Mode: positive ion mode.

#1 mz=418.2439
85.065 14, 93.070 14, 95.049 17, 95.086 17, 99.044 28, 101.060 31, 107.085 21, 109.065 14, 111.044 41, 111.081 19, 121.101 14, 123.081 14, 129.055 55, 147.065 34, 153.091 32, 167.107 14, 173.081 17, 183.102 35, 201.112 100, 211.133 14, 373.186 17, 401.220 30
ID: Fragments: 201.112 C10H17O4+, 183.102 C10H15O3+, 153.091 C9H13O2+, 147.065 C6H11O4+, 129.055 C6H9O3+, 111.044 C6H7O2+. Ion formula C20H36NO8+; adduct and structure open. Eluted at 8.8 min.

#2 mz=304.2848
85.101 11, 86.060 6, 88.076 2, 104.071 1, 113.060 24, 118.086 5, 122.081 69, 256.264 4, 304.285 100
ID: Assigned ions: 122.081 C4H12NO3+, 113.060 C6H9O2+. Ion formula probably C17H38NO3+. Eluted at 8.8 min.

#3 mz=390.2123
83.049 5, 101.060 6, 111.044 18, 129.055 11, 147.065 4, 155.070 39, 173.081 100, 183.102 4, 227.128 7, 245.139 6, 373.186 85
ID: Fragments: 373.186 C18H29O8+, 227.128 C12H19O4+, 173.081 C8H13O4+, 155.070 C8H11O3+, 129.055 C6H9O3+, 111.044 C6H7O2+. Ion C18H32NO8+, likely [M+NH4]+ of C18H28O8; structure open. Likely class: Carboxylic acids and derivatives. Eluted at 8.8 min.
Ranked candidates for C18H28O8 [M+NH4]+: O=C1CCCCC(=O)OCCOC(=O)CCCCC(=O)OCCCCO1 (in silico) 11%; something else 89%

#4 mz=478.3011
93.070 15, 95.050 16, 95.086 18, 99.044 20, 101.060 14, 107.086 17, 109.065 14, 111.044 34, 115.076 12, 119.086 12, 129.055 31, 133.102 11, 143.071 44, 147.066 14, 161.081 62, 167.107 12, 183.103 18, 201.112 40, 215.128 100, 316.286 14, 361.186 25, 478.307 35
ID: Assigned ions: 215.128 C11H19O4+, 161.081 C7H13O4+, 143.071 C7H11O3+. Ion C23H44NO9+, likely [M+NH4]+ of C23H40O9; structure open. Eluted at 8.9 min.

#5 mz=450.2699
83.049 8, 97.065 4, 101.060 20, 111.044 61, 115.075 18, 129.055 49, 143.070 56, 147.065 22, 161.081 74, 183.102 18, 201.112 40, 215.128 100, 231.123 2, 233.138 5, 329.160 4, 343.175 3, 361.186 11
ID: Assigned ions: 215.128 C11H19O4+, 161.081 C7H13O4+, 143.070 C7H11O3+, 111.044 C6H7O2+. Ion C21H40NO9+, likely [M+NH4]+ of C21H36O9; structure open. Eluted at 8.9 min.

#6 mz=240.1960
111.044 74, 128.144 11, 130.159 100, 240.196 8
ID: Fragment formulas: 130.159 C8H20N+, 128.144 C8H18N+, 111.044 C6H7O2+. Ion C14H26NO2+, likely [M+H]+ of C14H25NO2; structure open. Eluted at 8.9 min.
Ranked candidates for C14H25NO2 [M+H]+: [5-[(octylamino)methyl]furan-2-yl]methanol, CCCCCCCCNCc1ccc(CO)o1 45%; [5-[(dibutylamino)methyl]furan-2-yl]methanol, CCCCN(CCCC)Cc1ccc(CO)o1 24%; [5-[[bis(2-methylpropyl)amino]methyl]furan-2-yl]methanol, CC(C)CN(Cc1ccc(CO)o1)CC(C)C 4%; something else 27%

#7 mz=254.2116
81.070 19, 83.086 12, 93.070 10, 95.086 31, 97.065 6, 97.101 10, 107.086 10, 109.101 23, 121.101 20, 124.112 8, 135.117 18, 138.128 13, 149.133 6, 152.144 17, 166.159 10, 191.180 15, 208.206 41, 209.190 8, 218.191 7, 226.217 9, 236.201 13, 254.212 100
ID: Main product ions: 208.206 C14H26N+, 109.101 C8H13+, 95.086 C7H11+. Ion formula C15H28NO2+; adduct and structure open. Eluted at 8.9 min.

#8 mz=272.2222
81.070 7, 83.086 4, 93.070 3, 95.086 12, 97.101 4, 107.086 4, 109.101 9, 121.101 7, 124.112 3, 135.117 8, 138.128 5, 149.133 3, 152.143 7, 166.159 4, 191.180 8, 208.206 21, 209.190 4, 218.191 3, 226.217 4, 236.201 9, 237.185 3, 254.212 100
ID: Fragment formulas: 254.212 C15H28NO2+, 208.206 C14H26N+. Ion C15H30NO3+, likely [M+H]+ of C15H29NO3; structure open. Eluted at 8.9 min.
Ranked candidates for C15H29NO3 [M+H]+: 15-amino-15-oxopentadecanoic acid, NC(=O)CCCCCCCCCCCCCC(=O)O (in silico) 16%; something else 84%

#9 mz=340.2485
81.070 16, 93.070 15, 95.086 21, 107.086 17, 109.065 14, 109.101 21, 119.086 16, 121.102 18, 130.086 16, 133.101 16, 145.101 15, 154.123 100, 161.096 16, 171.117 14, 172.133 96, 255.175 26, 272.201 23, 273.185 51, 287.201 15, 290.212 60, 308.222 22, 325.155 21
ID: Peaks explained: 290.212 C18H28NO2+, 273.185 C18H25O2+, 272.201 C18H26NO+, 255.175 C18H23O+, 172.133 C9H18NO2+, 154.123 C9H16NO+. Ion formula C19H34NO4+; adduct and structure open. Eluted at 8.9 min.

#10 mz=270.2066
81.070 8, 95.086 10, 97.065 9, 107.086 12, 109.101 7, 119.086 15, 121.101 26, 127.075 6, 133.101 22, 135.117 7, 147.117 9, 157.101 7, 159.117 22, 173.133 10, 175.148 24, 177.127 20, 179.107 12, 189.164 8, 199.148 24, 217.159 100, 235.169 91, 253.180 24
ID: Ion C15H28NO3+, likely [M+NH4]+ of C15H24O3; structure open. Eluted at 9.0 min.

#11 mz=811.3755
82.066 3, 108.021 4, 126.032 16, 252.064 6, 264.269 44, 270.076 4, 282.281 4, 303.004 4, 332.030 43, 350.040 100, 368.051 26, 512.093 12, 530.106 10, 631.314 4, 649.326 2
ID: Unassigned. Eluted at 9.0 min.

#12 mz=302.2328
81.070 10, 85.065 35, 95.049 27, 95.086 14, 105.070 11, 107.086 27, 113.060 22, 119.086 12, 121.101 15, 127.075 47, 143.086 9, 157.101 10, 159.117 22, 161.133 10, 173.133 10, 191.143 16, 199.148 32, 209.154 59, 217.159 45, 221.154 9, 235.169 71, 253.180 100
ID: Fragments: 253.180 C15H25O3+, 235.169 C15H23O2+, 217.159 C15H21O+, 209.154 C13H21O2+, 127.075 C7H11O2+, 85.065 C5H9O+. Ion formula C16H32NO4+; adduct and structure open. Eluted at 9.0 min.

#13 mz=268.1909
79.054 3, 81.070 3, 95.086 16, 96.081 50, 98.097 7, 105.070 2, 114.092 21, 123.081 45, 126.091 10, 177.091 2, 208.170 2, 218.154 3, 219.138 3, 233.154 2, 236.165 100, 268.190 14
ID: Fragments: 236.165 C14H22NO2+, 96.081 C6H10N+. Ion formula C15H26NO3+; adduct and structure open. Eluted at 9.0 min.

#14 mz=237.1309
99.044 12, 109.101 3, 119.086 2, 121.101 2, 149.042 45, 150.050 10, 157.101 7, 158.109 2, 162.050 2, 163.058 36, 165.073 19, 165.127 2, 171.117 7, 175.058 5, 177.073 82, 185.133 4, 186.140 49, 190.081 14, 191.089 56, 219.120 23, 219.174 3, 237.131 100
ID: Peaks explained: 191.089 C12H15S+, 177.073 C11H13S+, 163.058 C10H11S+, 149.042 C9H9S+. Ion formula C14H21OS+; adduct and structure open. Eluted at 9.0 min.

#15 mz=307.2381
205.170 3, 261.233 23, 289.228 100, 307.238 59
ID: Ion formula C18H31N2O2+; adduct and structure open. Eluted at 9.0 min.

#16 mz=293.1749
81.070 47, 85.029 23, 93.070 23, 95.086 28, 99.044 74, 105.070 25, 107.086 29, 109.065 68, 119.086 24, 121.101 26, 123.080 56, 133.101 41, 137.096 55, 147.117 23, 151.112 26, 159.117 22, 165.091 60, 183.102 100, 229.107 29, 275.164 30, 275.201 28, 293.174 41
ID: Fragments: 183.102 C10H15O3+, 165.091 C10H13O2+, 109.065 C7H9O+, 99.044 C5H7O2+. Ion formula C17H25O4+; adduct and structure open. Eluted at 9.0 min.

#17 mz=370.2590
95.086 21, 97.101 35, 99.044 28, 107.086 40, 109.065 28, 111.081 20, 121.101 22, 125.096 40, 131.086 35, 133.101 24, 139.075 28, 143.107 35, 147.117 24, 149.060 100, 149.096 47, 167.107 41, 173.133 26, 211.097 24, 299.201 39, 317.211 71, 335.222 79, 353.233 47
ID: Assigned ions: 353.233 C20H33O5+, 335.222 C20H31O4+, 317.211 C20H29O3+, 167.107 C10H15O2+, 149.096 C10H13O+, 149.060 C9H9O2+. Ion C20H36NO5+, likely [M+NH4]+ of C20H32O5; structure open. Eluted at 9.1 min.

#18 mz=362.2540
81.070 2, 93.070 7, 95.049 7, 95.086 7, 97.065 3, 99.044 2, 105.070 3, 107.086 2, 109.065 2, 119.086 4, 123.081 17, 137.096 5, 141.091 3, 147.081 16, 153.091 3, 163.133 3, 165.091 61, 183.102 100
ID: Fragment formulas: 183.102 C10H15O3+, 165.091 C10H13O2+. Ion C18H36NO6+, likely [M+NH4]+ of C18H32O6; structure open. Eluted at 9.1 min.

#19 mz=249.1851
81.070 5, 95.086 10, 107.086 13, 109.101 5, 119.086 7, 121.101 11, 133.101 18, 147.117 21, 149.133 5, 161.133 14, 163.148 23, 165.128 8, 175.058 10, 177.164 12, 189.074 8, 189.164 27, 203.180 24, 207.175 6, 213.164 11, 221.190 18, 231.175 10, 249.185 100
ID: Main product ions: 203.180 C15H23+, 189.164 C14H21+. Ion formula C16H25O2+; adduct and structure open. Eluted at 9.1 min.

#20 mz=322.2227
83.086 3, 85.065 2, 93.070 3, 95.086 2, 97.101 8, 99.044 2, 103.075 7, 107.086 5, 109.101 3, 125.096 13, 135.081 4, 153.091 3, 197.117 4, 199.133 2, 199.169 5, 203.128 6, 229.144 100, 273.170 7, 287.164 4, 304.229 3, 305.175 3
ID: Peaks explained: 229.144 C12H21O4+, 125.096 C8H13O+, 97.101 C7H13+. Ion C15H32NO6+, likely [M+NH4]+ of C15H28O6; structure open. Eluted at 9.1 min.
Ranked candidates for C15H28O6 [M+NH4]+: bis(2-methoxyethyl) nonanedioate, COCCOC(=O)CCCCCCCC(=O)OCCOC 9%; COCCOCCOC(=O)CCCCCCCCC(=O)O (in silico) 6%; COCCOCCOC(=O)CCCCCCCC(=O)OC (in silico) 4%; something else 81%

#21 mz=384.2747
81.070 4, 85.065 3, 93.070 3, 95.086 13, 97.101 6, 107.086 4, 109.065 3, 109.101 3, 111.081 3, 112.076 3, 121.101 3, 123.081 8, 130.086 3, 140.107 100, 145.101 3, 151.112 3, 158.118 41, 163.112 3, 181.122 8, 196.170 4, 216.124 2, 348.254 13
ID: Ion C21H38NO5+, likely [M+H]+ of C21H37NO5; structure open. Eluted at 9.1 min.
Ranked candidates for C21H37NO5 [M+H]+: O=C(O)CCCCCCCCCCCC(=O)NCC1CCC(C(=O)O)CC1 (in silico) 12%; something else 88%

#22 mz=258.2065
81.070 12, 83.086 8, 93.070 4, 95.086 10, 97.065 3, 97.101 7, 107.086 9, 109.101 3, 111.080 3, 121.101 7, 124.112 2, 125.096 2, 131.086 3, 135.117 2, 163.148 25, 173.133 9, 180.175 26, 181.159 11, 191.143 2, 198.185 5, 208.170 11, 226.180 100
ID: Fragment formulas: 226.180 C13H24NO2+, 180.175 C12H22N+. Ion formula C14H28NO3+; adduct and structure open. Likely class: Fatty Acyls. Eluted at 9.2 min.

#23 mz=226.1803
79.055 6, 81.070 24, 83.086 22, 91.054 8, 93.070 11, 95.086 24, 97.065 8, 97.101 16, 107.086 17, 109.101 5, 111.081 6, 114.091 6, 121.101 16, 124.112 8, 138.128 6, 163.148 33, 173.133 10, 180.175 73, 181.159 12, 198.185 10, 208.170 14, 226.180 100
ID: Fragments: 180.175 C12H22N+, 163.148 C12H19+, 107.086 C8H11+, 95.086 C7H11+, 83.086 C6H11+, 81.070 C6H9+. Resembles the [M+H-H2O]+ spectrum of Brassylic acid (O=C(O)CCCCCCCCCCCC(=O)O, m/z 227.1642); the precursor differs by +HN -O. That gives C13H24NO2+. Likely change: O replaced by NH (such as acid to amide). Treat the relationship as a lead only. Possibly an in-source product of scan 22. Eluted at 9.2 min.

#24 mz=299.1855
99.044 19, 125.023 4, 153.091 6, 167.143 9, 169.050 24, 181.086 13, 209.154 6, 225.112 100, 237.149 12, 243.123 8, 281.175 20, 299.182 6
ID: Assigned ions: 281.175 C16H25O4+, 225.112 C12H17O4+, 169.050 C8H9O4+. Ion formula C16H27O5+; adduct and structure open. Eluted at 9.2 min.

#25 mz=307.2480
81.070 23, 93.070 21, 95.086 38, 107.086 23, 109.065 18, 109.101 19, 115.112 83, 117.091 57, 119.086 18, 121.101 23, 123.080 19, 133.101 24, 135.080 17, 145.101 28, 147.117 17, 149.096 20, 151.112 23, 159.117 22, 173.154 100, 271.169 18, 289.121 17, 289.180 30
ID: Peaks explained: 173.154 C10H21O2+, 117.091 C6H13O2+, 115.112 C7H15O+, 95.086 C7H11+. Ion C16H35O5+, likely [M+H]+ of C16H34O5; structure open. Eluted at 9.2 min.
Ranked candidates for C16H34O5 [M+H]+: CCCCOCC(C)OCC(C)OCC(C)OCC(C)O 23%; 2-[2-[2-(2-butoxypropoxy)propoxy]propoxy]propan-1-ol, CCCCOC(C)COC(C)COC(C)COC(C)CO 7%; something else 70%

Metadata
Source given for the study: environmental samples
MS platform: Q Exactive
Study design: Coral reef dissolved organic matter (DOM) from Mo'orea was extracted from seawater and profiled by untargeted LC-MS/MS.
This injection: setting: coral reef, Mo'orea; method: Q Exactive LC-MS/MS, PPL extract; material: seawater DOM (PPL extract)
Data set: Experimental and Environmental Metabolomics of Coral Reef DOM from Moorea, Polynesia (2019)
